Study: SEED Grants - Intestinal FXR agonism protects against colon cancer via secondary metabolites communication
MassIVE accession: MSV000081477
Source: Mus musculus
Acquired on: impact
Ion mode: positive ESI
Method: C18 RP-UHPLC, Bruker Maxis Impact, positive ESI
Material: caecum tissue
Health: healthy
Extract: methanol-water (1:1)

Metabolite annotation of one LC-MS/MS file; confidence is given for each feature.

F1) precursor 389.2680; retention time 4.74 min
105.0702 [33] [C8H9+] 107.0864 [30] [C8H11+] 119.0855 [29] [C9H11+] 123.0828 [19]
133.1026 [46] 135.1165 [21] [C10H15+] 143.0865 [39] 145.1015 [54] [C11H13+]
147.1168 [27] [C11H15+] 155.0848 [28] [C12H11+] 157.1008 [83] [C12H13+] 159.1156 [46]
169.1013 [35] [C13H13+] 171.1177 [48] [C13H15+] 173.1316 [28] [C13H17+] 175.1134 [30]
177.1258 [28] 183.1160 [29] [C14H15+] 185.1332 [54] [C14H17+] 187.1485 [39] [C14H19+]
193.1235 [19] 197.1329 [33] [C15H17+ (C9H20O4 lost)] 199.1480 [38] [C15H19+ (C9H18O4 lost)] 209.1337 [24]
211.1486 [43] [C16H19+ (C8H18O4 lost)] 213.1631 [40] [C16H21+ (C8H16O4 lost)] 225.1628 [22] 229.1593 [40] [C16H21O+ (C8H16O3 lost)]
237.1591 [25] 252.1882 [33] [C19H24+•] 253.1929 [28] 317.2249 [30]
335.2358 [46] [C24H31O+ (3 H2O lost)] 353.2467 [100] [C24H33O2+ (2 H2O lost)] 355.2633 [26] 371.2574 [41] [C24H35O3+ (H2O lost)]
Interpretation: The ion is C24H37O4+. Estimated probability 1.00.

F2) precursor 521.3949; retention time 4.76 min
84.0825 [7] 128.0706 [2] [C6H10NO2+] 129.1026 [20] [C6H13N2O+] 130.0867 [19] [C6H12NO2+]
135.1172 [3] [C10H15+] 147.1131 [33] [C6H15N2O2+] 149.1322 [2] [C11H17+] 159.1172 [2] [C12H15+]
161.1322 [3] [C12H17+] 199.1482 [2] [C15H19+] 201.1628 [3] [C15H21+] 211.1478 [5] [C16H19+]
213.1635 [3] [C16H21+] 215.1789 [5] [C16H23+] 225.1643 [3] [C17H21+] 227.1792 [2] [C17H23+]
229.1578 [8] [C16H21O+] 229.1952 [2] [C17H25+] 231.1740 [2] [C16H23O+] 239.1789 [2] [C18H23+]
241.1946 [2] 243.1735 [3] [C17H23O+] 297.2203 [4] 321.2572 [15]
322.2610 [4] 339.2675 [22] 340.2706 [5] 467.3632 [5] [C30H47N2O2+ (3 H2O lost)]
468.3538 [2] 485.3730 [100] [C30H49N2O3+ (2 H2O lost)] 486.3768 [31] 487.3797 [5]
503.3837 [79] [C30H51N2O4+ (H2O lost)] 504.3871 [25] 505.3901 [4] 521.3943 [78] [C30H53N2O5+ precursor]
Interpretation: [M+H]+ of Lys-DCA (C30H52N2O5); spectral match. CC(CCC(=O)NC(CCCCN)C(=O)O)C1CCC2C3CCC4CC(O)CCC4(C)C3CC(O)C12C Alternative with the same formula: Lys-CDCA (CC(CCC(=O)NC(CCCCN)C(=O)O)C1CCC2C3C(O)CC4CC(O)CCC4(C)C3CCC12C).

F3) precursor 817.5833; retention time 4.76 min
145.1013 [1] 147.1156 [1] 159.1168 [5] [C12H15+] 161.1320 [4] [C12H17+]
167.1062 [2] 173.1335 [2] 175.1481 [2] 179.1074 [2]
181.1218 [2] 185.1312 [1] 187.1475 [1] 193.1213 [2]
195.1370 [1] 199.1481 [2] 207.1382 [2] 213.1629 [1]
227.1778 [1] 241.1931 [1] 247.1684 [2] 255.2113 [2]
273.1825 [1] 319.2410 [3] 320.2439 [1] 337.2524 [11] [C24H33O+]
338.2555 [2] 353.2455 [3] 355.2626 [100] [C24H35O2+] 356.2661 [25]
357.2692 [3] 371.2582 [3] 373.2734 [32] [C24H37O3+] 374.2764 [8]
375.2810 [1] 389.2655 [1] 391.2830 [2]
Interpretation: The ion is C48H81O10+. Estimated probability 1.00.
Ranked candidates for C24H40O5 [2M+H]+: cholic acid, CC(CCC(=O)O)C1CCC2C3C(O)CC4CC(O)CCC4(C)C3CC(O)C12C, p=0.30; none of these, p=0.70

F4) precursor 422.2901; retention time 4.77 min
107.0852 [13] [C8H11+] 112.0772 [16] 119.0851 [23] [C9H11+] 121.1013 [27] [C9H13+]
131.0850 [14] [C10H11+] 133.1010 [31] [C10H13+] 135.1182 [18] 145.1008 [35] [C11H13+]
147.1158 [16] 157.0999 [15] 158.0977 [13] 159.1158 [32]
160.1167 [13] 169.1001 [13] 171.1168 [22] [C13H15+] 174.1285 [18] [C12H16N+]
175.1120 [17] [C12H15O+] 183.1142 [14] 185.1317 [19] [C14H17+] 187.1452 [11]
193.1225 [15] [C12H17O2+] 197.1319 [15] [C15H17+] 199.1480 [18] [C15H19+] 211.1503 [15]
213.1631 [12] [C16H21+] 322.2543 [11] [C23H32N+ (CH8O5 lost)] 327.2334 [13] 350.2479 [29] [C24H32NO+ (H8O4 lost)]
353.2452 [11] 358.2740 [15] [C23H36NO2+ (CH2O2 + H2O lost)] 368.2603 [29] 369.2549 [16]
386.2681 [23] [C24H36NO3+ (2 H2O lost)] 404.2787 [100] [C24H38NO4+ (H2O lost)] 405.2839 [17] 422.2885 [50] [C24H40NO5+ precursor]
Interpretation: The ion is C24H40NO5+. Class: Steroids and steroid derivatives. Estimated probability 1.00.

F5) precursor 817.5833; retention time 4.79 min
145.1006 [1] 147.1163 [1] 159.1170 [4] 161.1323 [3]
173.1325 [2] 181.1220 [2] 193.1209 [2] 195.1385 [1]
199.1466 [1] 207.1373 [2] 213.1637 [2] 221.1545 [1]
227.1811 [1] 245.1541 [1] 247.1672 [1] 254.2003 [1]
255.2111 [1] 273.1836 [1] 313.2162 [4] 319.2434 [3]
335.2371 [1] 337.2518 [9] [C24H33O+] 338.2559 [2] 343.2607 [1]
353.2468 [7] [C24H33O2+] 354.2520 [2] 355.2623 [100] [C24H35O2+] 356.2666 [25]
357.2694 [4] 371.2574 [5] [C24H35O3+] 372.2628 [2] 373.2731 [66] [C24H37O3+]
374.2760 [17] 375.2770 [2] 389.2668 [2] 391.2837 [2]
Interpretation: The ion is C48H81O10+. Estimated probability 1.00.
Ranked candidates for C24H40O5 [2M+H]+: cholic acid, CC(CCC(=O)O)C1CCC2C3C(O)CC4CC(O)CCC4(C)C3CC(O)C12C, p=0.30; none of these, p=0.70

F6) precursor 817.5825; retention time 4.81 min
145.1013 [1] 147.1172 [2] 159.1168 [5] [C12H15+] 161.1324 [3]
173.1325 [2] 175.1478 [1] 181.1222 [2] 193.1220 [2]
195.1379 [2] 199.1479 [1] 207.1380 [2] 213.1639 [2]
227.1798 [1] 241.1946 [1] 245.1531 [1] 247.1685 [1]
255.2102 [1] 273.1848 [2] 313.2158 [3] 319.2411 [3]
337.2521 [12] [C24H33O+] 338.2561 [3] 343.2630 [3] 345.2783 [2]
355.2628 [100] [C24H35O2+] 356.2660 [26] 357.2692 [3] 373.2731 [56] [C24H37O3+]
374.2765 [15] 375.2788 [2] 391.2834 [3]
Interpretation: The ion is C48H81O10+. Estimated probability 1.00.
Ranked candidates for C24H40O5 [2M+H]+: cholic acid, CC(CCC(=O)O)C1CCC2C3C(O)CC4CC(O)CCC4(C)C3CC(O)C12C, p=0.30; none of these, p=0.70

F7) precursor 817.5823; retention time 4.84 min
145.1016 [1] 147.1167 [1] 159.1166 [5] [C12H15+] 161.1323 [3]
173.1328 [2] 175.1481 [1] 181.1223 [1] 193.1222 [2]
195.1378 [2] 199.1479 [2] 207.1377 [2] 213.1629 [2]
215.1783 [1] 241.1945 [1] 245.1530 [1] 247.1687 [2]
255.2104 [1] 273.1842 [2] 313.2153 [2] 319.2414 [3]
337.2520 [13] [C24H33O+] 338.2560 [3] 343.2628 [2] 345.2776 [2]
353.2462 [3] 355.2624 [100] [C24H35O2+] 356.2660 [25] 357.2687 [3]
371.2578 [2] 373.2729 [49] [C24H37O3+] 374.2762 [12] 375.2795 [2]
391.2830 [3]
Interpretation: The ion is C48H81O10+. Estimated probability 1.00.
Ranked candidates for C24H40O5 [2M+H]+: cholic acid, CC(CCC(=O)O)C1CCC2C3C(O)CC4CC(O)CCC4(C)C3CC(O)C12C, p=0.30; none of these, p=0.70

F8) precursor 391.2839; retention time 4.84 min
105.0712 [12] 107.0862 [17] [C8H11+] 109.1015 [11] [C8H13+] 119.0856 [17] [C9H11+]
121.1014 [15] [C9H13+] 131.0854 [12] [C10H11+] 133.1014 [24] [C10H13+] 135.1165 [27] [C10H15+]
145.1017 [25] [C11H13+] 147.1165 [41] [C11H15+] 149.1319 [17] [C11H17+] 157.1010 [17] [C12H13+]
159.1169 [53] [C12H15+] 161.1322 [33] [C12H17+] 171.1161 [14] [C13H15+] 173.1319 [28] [C13H17+]
175.1487 [13] [C13H19+] 177.1272 [18] [C12H17O+] 181.1218 [11] [C11H17O2+] 185.1318 [16] [C14H17+]
187.1478 [15] [C14H19+] 189.1270 [10] [C13H17O+] 195.1368 [11] 197.1313 [11]
199.1475 [24] [C15H19+ (C9H20O4 lost)] 207.1376 [12] [C13H19O2+ (C11H20O2 lost)] 211.1475 [11] [C16H19+ (C8H20O4 lost)] 213.1636 [38] [C16H21+ (C8H18O4 lost)]
227.1783 [17] 254.2012 [10] 255.2090 [10] 319.2411 [15] [C24H31+ (H8O4 lost)]
337.2520 [50] [C24H33O+ (3 H2O lost)] 338.2566 [11] 355.2620 [100] [C24H35O2+ (2 H2O lost)] 356.2662 [20]
Interpretation: The ion is C24H39O4+. Class: Steroids and steroid derivatives. Estimated probability 1.00.
